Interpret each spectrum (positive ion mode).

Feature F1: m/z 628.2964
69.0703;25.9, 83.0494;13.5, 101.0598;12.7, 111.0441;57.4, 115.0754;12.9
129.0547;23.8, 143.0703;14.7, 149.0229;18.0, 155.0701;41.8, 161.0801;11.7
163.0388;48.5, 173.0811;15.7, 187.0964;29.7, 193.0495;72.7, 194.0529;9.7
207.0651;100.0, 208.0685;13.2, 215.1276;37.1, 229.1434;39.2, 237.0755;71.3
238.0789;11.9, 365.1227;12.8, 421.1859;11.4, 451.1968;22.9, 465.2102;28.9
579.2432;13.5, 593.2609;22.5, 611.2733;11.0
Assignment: C30H46NO13+; most likely C30H42O13 as [M+NH4]+. No structure assigned. Likely class: Carboxylic acids and derivatives. Estimated probability 0.98. Eluted at 1831 s.

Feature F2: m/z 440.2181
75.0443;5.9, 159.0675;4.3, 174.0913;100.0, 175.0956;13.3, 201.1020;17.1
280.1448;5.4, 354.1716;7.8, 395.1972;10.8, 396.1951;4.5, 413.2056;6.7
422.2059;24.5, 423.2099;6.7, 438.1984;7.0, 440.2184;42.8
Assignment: Tentative composition C24H30N3O5+. Estimated probability 0.73. Eluted at 1834 s.

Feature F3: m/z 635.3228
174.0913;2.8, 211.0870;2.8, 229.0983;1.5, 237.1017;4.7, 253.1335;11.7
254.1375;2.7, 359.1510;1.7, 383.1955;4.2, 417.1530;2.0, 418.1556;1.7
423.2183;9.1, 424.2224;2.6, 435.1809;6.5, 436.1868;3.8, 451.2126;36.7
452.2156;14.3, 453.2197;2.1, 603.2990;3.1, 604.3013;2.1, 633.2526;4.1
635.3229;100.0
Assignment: Unassigned. Eluted at 1841 s.

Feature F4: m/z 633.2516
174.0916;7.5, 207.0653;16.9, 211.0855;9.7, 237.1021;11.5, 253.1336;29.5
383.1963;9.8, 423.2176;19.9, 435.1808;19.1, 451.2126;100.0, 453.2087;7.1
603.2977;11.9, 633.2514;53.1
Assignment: C30H42NaO13+; most likely C30H42O13 as [M+Na]+. No structure assigned. Likely class: Carboxylic acids and derivatives. Another ion of the same compound would help confirm this. Estimated probability 0.91. Eluted at 1845 s.

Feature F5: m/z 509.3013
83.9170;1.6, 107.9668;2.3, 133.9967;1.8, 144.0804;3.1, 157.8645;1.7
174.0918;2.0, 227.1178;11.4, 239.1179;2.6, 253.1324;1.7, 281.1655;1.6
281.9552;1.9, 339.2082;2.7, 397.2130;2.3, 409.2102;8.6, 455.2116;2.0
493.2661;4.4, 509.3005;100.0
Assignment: No annotation. Eluted at 1849 s.

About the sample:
Species: Mitragyna speciosa
Instrument: Q Exactive Plus
Method: positive mode, Q Exactive Plus
Strain: red vein
Material: leaf
Data set: Mitragyna speciosa alkaloid fraction from MeOH crude extract
